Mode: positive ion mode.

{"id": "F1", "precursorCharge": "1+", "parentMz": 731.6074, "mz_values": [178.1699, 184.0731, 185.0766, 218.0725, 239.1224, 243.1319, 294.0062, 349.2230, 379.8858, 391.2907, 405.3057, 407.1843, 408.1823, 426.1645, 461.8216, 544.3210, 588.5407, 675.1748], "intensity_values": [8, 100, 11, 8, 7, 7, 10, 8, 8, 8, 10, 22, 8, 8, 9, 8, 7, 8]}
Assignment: Level 3: SM 36:1;O2 | C41H83N2O6P | [M+H]+. Sum composition; the individual chains are not resolved. Elutes at 6.3 min.
Assigned peaks: 184.0731 C5H15NO4P+; 349.2230 C16H34N2O4P+

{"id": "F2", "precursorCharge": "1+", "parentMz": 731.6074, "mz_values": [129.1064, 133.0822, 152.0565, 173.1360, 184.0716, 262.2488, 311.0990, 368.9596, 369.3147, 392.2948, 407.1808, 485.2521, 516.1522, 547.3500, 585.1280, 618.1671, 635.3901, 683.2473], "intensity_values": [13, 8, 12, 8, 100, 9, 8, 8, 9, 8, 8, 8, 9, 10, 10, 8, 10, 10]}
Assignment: sphingomyelin; SM 36:1;O2; C41H83N2O6P; [M+H]+. Sum composition; the individual chains are not resolved. Elutes at 6.4 min.
Assigned peaks: 369.3147 C26H41O+; 392.2948 C27H38NO+

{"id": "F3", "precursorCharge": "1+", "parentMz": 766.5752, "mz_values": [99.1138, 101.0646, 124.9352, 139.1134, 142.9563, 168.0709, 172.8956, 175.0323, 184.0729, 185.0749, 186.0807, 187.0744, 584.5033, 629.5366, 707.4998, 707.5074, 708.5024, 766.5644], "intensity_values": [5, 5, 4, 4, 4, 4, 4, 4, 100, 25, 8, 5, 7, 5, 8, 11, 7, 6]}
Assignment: The ion is C44H81NO7P+. Class: Glycerophospholipids. (p = 0.99). Elutes at 8.1 min.
Assigned peaks: 184.0729 C5H15NO4P+; 187.0744 C12H11O2+; 584.5033 C38H66NO3+; 707.4998 C41H72O7P+

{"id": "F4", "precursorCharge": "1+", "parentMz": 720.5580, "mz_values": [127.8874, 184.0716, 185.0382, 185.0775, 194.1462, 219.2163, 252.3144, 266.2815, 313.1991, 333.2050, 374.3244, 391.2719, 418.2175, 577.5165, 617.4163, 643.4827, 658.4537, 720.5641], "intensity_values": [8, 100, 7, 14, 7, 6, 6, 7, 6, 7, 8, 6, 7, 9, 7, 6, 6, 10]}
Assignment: Level 3: PC 31:0 | C39H78NO8P | [M+H]+. Elutes at 8.2 min.
Assigned peaks: 184.0716 C9H12O4+•; 313.1991 C17H29O5+; 333.2050 C20H29O4+; 374.3244 C21H44NO4+; 577.5165 C37H69O4+

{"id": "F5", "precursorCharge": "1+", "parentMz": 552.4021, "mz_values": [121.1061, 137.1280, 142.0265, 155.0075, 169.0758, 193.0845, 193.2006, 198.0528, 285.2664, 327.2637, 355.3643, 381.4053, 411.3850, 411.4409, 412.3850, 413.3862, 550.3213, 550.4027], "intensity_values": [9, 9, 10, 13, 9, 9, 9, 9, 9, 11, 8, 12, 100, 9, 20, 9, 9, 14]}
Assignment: Lipid: LPE 23:0 (C28H58NO7P, [M+H]+). The spectrum gives chain length, not branching or attachment site. Elutes at 8.7 min.
Assigned peaks: 142.0265 C2H9NO4P+; 193.0845 C11H13O3+; 198.0528 C5H13NO5P+; 411.3850 C26H51O3+

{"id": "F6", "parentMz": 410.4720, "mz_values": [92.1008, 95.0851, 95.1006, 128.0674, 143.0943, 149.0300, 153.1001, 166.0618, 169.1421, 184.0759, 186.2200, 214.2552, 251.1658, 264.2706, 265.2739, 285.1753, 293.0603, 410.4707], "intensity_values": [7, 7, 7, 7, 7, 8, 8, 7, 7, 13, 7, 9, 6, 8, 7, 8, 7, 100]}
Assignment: No confident match or formula. Elutes at 9.1 min.

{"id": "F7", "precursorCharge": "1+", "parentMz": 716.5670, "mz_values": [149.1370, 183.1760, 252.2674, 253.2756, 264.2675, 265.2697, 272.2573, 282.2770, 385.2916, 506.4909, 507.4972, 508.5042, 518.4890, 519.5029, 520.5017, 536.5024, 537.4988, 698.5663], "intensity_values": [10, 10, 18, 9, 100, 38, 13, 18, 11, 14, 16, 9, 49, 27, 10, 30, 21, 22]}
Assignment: C40H78NO9+; most likely C40H77NO9 as [M+H]+. No structure assigned. Class: Sphingolipids. (p = 0.94). Elutes at 9.7 min.
Assigned peaks: 252.2674 C17H34N+; 264.2675 C18H34N+; 272.2573 C16H34NO2+; 282.2770 C18H36NO+; 506.4909 C33H64NO2+; 520.5017 C38H64+•; 536.5024 C34H66NO3+; 537.4988 C38H65O+

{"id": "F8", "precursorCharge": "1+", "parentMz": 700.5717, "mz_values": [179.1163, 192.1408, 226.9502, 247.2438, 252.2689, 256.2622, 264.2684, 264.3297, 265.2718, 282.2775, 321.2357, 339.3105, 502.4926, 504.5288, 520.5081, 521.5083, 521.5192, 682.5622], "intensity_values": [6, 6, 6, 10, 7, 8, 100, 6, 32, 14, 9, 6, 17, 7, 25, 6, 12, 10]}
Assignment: Level 3: HexCer 18:1;O2/16:0 | C40H77NO8 | [M+H]+. Elutes at 9.9 min.
Assigned peaks: 252.2689 C17H34N+; 256.2622 C16H34NO+; 264.2684 C18H34N+; 282.2775 C18H36NO+; 520.5081 C34H66NO2+; 521.5083 C38H65+; 682.5622 C40H76NO7+

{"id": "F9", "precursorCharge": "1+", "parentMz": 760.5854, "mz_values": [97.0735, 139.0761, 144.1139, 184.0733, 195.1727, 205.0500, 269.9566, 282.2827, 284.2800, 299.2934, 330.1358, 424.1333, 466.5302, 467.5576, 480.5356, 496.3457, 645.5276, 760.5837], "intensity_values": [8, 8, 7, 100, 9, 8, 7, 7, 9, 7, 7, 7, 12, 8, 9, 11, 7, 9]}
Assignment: Lipid: PC 34:1 (C42H82NO8P, [M+H]+). Sum composition; the individual chains are not resolved. Elutes at 11.2 min.
Assigned peaks: 139.0761 C8H11O2+; 184.0733 C5H15NO4P+; 205.0500 C11H9O4+; 299.2934 C19H39O2+; 760.5837 C42H83NO8P+ precursor

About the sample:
Study organism: Pseudomonas aeruginosa group
MS platform: maXis
Study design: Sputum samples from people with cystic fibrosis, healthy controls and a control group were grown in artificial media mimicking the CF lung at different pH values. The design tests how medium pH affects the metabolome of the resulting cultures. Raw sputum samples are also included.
This injection: material: sputum culture in artificial CF medium; setting: pH 6.5; health: cystic fibrosis
Title: WinCF pH Experiments
